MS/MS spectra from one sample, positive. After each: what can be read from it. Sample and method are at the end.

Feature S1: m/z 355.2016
108.0809:2 132.0645:1 134.0966:2[C9H12N+] 135.0441:2 144.0809:100[C10H10N+] 158.0962:2[C11H12N+] 180.1024:2[C10H14NO2+] 212.1286:29[C11H18NO3+] 224.1291:6[C12H18NO3+] 355.2032:24[C21H27N2O3+ (precursor)]
Assignment: Neutral formula C21H26N2O3 ([M+H]+); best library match Yohimbine, SMILES COC(=O)C1C(O)CCC2CN3CCc4c([nH]c5ccccc45)C3CC21. (Alkaloids and derivatives > Yohimbine alkaloids). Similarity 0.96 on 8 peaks. Retention time: 4.6 min.

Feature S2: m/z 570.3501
86.0961:38[C5H12N+] 116.0702:13[C5H10NO2+] 185.1652:11[C10H21N2O+] 213.1610:4 215.1390:48[C10H19N2O3+] 243.1341:100[C11H19N2O4+] 342.2004:4 356.2181:35[C17H30N3O5+] 427.2927:8 455.2871:11[C22H39N4O6+]
Assignment: C27H48N5O8+; most likely C27H47N5O8 as [M+H]+. No structure assigned. Retention time: 4.6 min.

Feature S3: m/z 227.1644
55.0542:83[C4H7+] 67.0541:91[C5H7+] 69.0697:57[C5H9+] 79.0541:48[C6H7+] 81.0698:80[C6H9+] 93.0698:48[C7H9+] 95.0854:100[C7H11+] 107.0854:39[C8H11+] 109.1012:32[C8H13+] 125.0708:31
Assignment: C13H23O3+; most likely C13H22O3 as [M+H]+. No structure assigned. Retention time: 4.6 min.

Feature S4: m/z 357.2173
61.9447:6 91.9495:7 110.0965:24[C7H12N+] 144.0809:100[C10H10N+] 214.1445:23[C11H20NO3+] 226.1438:29[C12H20NO3+] 357.2204:29[C21H29N2O3+ (precursor)]
Assignment: C21H29N2O3+; most likely C21H28N2O3 as [M+H]+. No structure assigned. Likely class: Corynanthean-type alkaloids. Retention time: 4.7 min.
Chance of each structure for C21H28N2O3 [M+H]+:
CCC1CN2CCc3c([nH]c4ccccc34)C2CC1C(CO)C(=O)OC (50%)
none of these (50%)

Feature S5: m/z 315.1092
159.0915:100[C10H11N2+] 172.0872:4 184.0869:72[C11H10N3+] 214.0975:11[C12H12N3O+] 216.1132:9[C12H14N3O+] 230.0925:4[C12H12N3O2+] 258.0872:31[C13H12N3O3+] 272.1030:6[C14H14N3O3+] 283.0826:15[C14H11N4O3+] 315.1087:26[C15H15N4O4+ (precursor)]
Assignment: C15H15N4O4+; most likely C15H14N4O4 as [M+H]+. No structure assigned. Likely class: Pteridines and derivatives. Retention time: 4.7 min.

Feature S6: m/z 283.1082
67.0541:16[C5H7+] 198.0796:20[C12H10N2O+•] 212.0950:23[C13H12N2O+•] 213.1030:42[C13H13N2O+] 226.0744:27[C13H10N2O2+•] 227.1190:21 240.0905:18 241.0980:100[C14H13N2O2+] 255.1145:19 283.1088:28[C16H15N2O3+ (precursor)]
Assignment: Composition C16H15N2O3+; not identified further. Retention time: 4.8 min.

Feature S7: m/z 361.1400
178.0862:13[C10H12NO2+] 185.1073:12[C12H13N2+] 199.1228:17[C13H15N2+] 200.0943:15[C12H12N2O+•] 213.1023:13[C13H13N2O+] 227.1180:24[C14H15N2O+] 255.1128:51[C15H15N2O2+] 273.1236:100[C15H17N2O3+] 283.1080:33[C16H15N2O3+] 301.1184:36[C16H17N2O4+]
Assignment: C18H21N2O6+; most likely C18H20N2O6 as [M+H]+. No structure assigned. Retention time: 4.9 min.
Chance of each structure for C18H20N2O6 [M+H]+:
CC1=C(CCC(=O)O)C(=Cc2[nH]c(C=O)c(C)c2CCC(=O)O)NC1=O (in silico) (9%)
Cc1c(-c2[nH]c(C=O)c(CCC(=O)O)c2C)[nH]c(C=O)c1CCC(=O)O (in silico) (3%)
Cc1c(C=O)[nH]c(-c2[nH]c(C=O)c(C)c2CCC(=O)O)c1CCC(=O)O (in silico) (3%)
none of these (85%)

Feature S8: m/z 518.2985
86.0963:5[C5H12N+] 89.0596:8 130.0644:7[C9H8N+] 132.0810:10[C9H10N+] 144.0811:9[C10H10N+] 159.0919:100[C10H11N2+] 187.1445:40[C9H19N2O2+] 215.1392:7[C10H19N2O3+] 287.1405:54 304.1669:39
Assignment: C26H40N5O6+; most likely C26H39N5O6 as [M+H]+. No structure assigned. Likely class: Polypeptides. Retention time: 5.0 min.
Chance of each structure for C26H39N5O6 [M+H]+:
CCC(C)C(NC(=O)C(N)C(C)O)C(=O)NC(Cc1c[nH]c2ccccc12)C(=O)NC(C(=O)O)C(C)C (in silico) (8%)
CC(C)CC(NC(=O)C(N)C(C)O)C(=O)NC(Cc1c[nH]c2ccccc12)C(=O)NC(C(=O)O)C(C)C (in silico) (4%)
none of these (88%)

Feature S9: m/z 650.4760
81.0696:9[C6H9+] 95.0854:20[C7H11+] 97.1013:8[C7H13+] 109.1015:15[C8H13+] 123.1171:9[C9H15+] 124.8840:5 304.1852:6 509.4583:100[C32H61O4+]
Assignment: Fragments are those of a phosphatidylethanolamine. Mass fits PE 29:0, C34H68NO8P, as [M+H]+. Retention time: 5.1 min.

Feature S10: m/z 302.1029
136.0758:20[C8H10NO+] 162.0553:60[C9H8NO2+] 180.0660:9[C9H10NO3+] 188.0710:10[C11H10NO2+] 200.1073:20[C13H14NO+] 214.0870:17[C13H12NO2+] 228.1025:37[C14H14NO2+] 256.0976:100[C15H14NO3+] 284.0935:10 302.1041:19[C16H16NO5+ (precursor)]
Assignment: C16H16NO5+; most likely C16H15NO5 as [M+H]+. No structure assigned. Retention time: 5.1 min.

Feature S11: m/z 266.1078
67.0542:5[C5H7+] 69.0698:62[C5H9+] 121.0509:100[C5H5N4+] 135.0540:7 151.0076:12[C5H3N4S+] 152.0569:22[C5H6N5O+] 180.0343:53[C6H6N5S+] 183.0205:9 198.0450:15[C6H8N5OS+] 266.1074:6[C11H16N5OS+ (precursor)]
Assignment: C11H16N5OS+; most likely C11H15N5OS as [M+H]+. No structure assigned. Likely class: Imidazopyrimidines. Retention time: 5.2 min.
Chance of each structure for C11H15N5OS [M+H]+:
CC(C)=CCNc1nc(S(C)=O)nc2nc[nH]c12 (in silico) (21%)
none of these (79%)

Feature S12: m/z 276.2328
58.0650:34[C3H8N+] 91.0541:100[C7H7+] 105.0335:2 180.8883:2 184.1701:25[C11H22NO+] 190.0259:2 205.0499:4 208.8844:1 226.8943:4 276.2336:14[C18H30NO+ (precursor)]
Assignment: Composition C18H30NO+; not identified further. Likely class: Benzene and substituted derivatives. Retention time: 5.2 min.

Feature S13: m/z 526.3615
86.0961:28[C5H12N+] 141.1018:30[C7H13N2O+] 169.0967:56[C8H13N2O2+] 183.1489:39[C10H19N2O+] 211.1439:40[C11H19N2O2+] 282.1814:100[C14H24N3O3+] 367.2704:27[C19H35N4O3+] 395.2657:26[C20H35N4O4+] 413.2761:20[C20H37N4O5+] 526.3599:23[C26H48N5O6+ (precursor)]
Assignment: C26H48N5O6+; most likely C26H47N5O6 as [M+H]+. No structure assigned. Retention time: 5.2 min.
Chance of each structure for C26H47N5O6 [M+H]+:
CC(C)CC(N)C(=O)N1CCCC1C(=O)NC(C)C(=O)NC(CC(C)C)C(=O)NC(CC(C)C)C(=O)O (13%)
none of these (87%)

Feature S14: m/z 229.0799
90.9574:3 104.1226:3 182.0840:20[C12H10N2+•] 214.0561:53[C12H10N2S+•] 229.0798:100[C13H13N2S+ (precursor)]
Assignment: C13H13N2S+; most likely C13H12N2S as [M+H]+. No structure assigned. Retention time: 5.3 min.
Chance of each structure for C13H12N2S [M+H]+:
10-methyl-3-phenothiazinamine, CN1c2ccccc2Sc2cc(N)ccc21 (44%)
1-methyl-4-methylthio-beta-carboline, CSc1cnc(C)c2[nH]c3ccccc3c12 (6%)
none of these (50%)

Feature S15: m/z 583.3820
86.0964:25[C5H12N+] 141.1023:61[C7H13N2O+] 169.0974:100[C8H13N2O2+] 245.1864:33[C12H25N2O3+] 268.1664:15[C13H22N3O3+] 282.1818:53[C14H24N3O3+] 339.2029:36[C16H27N4O4+] 413.2764:79[C20H37N4O5+] 424.2924:18[C21H38N5O4+] 452.2863:32[C22H38N5O5+]
Assignment: C28H51N6O7+; most likely C28H50N6O7 as [M+H]+. No structure assigned. Retention time: 5.4 min.

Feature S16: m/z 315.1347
210.0914:31[C14H12NO+] 212.0947:14[C13H12N2O+•] 227.1182:100[C14H15N2O+] 240.0899:15[C14H12N2O2+•] 254.1051:23[C15H14N2O2+•] 255.1133:44[C15H15N2O2+] 269.1292:30[C16H17N2O2+] 287.1396:15[C16H19N2O3+] 297.1248:12 315.1350:27[C17H19N2O4+ (precursor)]
Assignment: C17H19N2O4+; most likely C17H18N2O4 as [M+H]+. No structure assigned. Retention time: 5.5 min.
Chance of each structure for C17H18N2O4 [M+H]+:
C=CC1=C(C)C(=O)NC1=Cc1[nH]c(C=O)c(CCC(=O)O)c1C (18%)
C=CC1=C(C)C(=Cc2[nH]c(C=O)c(CCC(=O)O)c2C)NC1=O (9%)
none of these (73%)

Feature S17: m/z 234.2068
56.0495:46[C3H6N+] 57.0699:25[C4H9+] 58.0652:27[C3H8N+] 71.0855:9[C5H11+] 74.0600:35[C3H8NO+] 88.0756:69[C4H10NO+] 118.0862:16[C5H12NO2+] 122.0812:18[C4H12NO3+] 186.1853:100[C11H24NO+] 234.2066:54[C12H28NO3+ (precursor)]
Assignment: Composition C12H28NO3+; not identified further. Retention time: 5.5 min.

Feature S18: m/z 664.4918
81.0701:11[C6H9+] 95.0853:15[C7H11+] 109.1011:9[C8H13+] 297.0880:8[C14H18O5P+] 297.1227:10 308.0925:8 325.1194:43[C16H22O5P+] 343.1333:9 357.1461:67[C17H26O6P+] 523.4740:100[C33H63O4+]
Assignment: [M+H]+ of PE 30:0, C35H70NO8P (rule-based lipid annotation). Retention time: 5.6 min.

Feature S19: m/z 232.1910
56.0494:7[C3H6N+] 57.0698:12[C4H9+] 72.0443:3 73.0282:23[C3H5O2+] 86.0599:8[C4H8NO+] 98.0597:5[C5H8NO+] 102.0548:42[C4H8NO2+] 116.0706:100[C5H10NO2+] 154.1591:5[C10H20N+] 232.1917:19[C12H26NO3+ (precursor)]
Assignment: Composition C12H26NO3+; not identified further. Retention time: 5.6 min.

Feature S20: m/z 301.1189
198.0786:8 210.0914:9[C14H12NO+] 212.0949:15[C13H12N2O+•] 213.1024:24[C13H13N2O+] 226.0740:19[C13H10N2O2+•] 227.1181:28[C14H15N2O+] 240.0897:17[C14H12N2O2+•] 241.0974:100[C14H13N2O2+] 255.1130:69[C15H15N2O2+] 283.1083:47[C16H15N2O3+]
Assignment: C16H17N2O4+; most likely C16H16N2O4 as [M+H]+. No structure assigned. Retention time: 5.6 min.

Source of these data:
Source: Burkholderia
Acquired on: Orbitrap ID-X
Study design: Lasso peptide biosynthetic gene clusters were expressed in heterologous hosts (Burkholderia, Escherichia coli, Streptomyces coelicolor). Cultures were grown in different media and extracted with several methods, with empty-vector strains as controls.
Medium: M20
Method: Orbitrap ID-X LC-MS/MS
Extract: methanol pellet extraction
Title: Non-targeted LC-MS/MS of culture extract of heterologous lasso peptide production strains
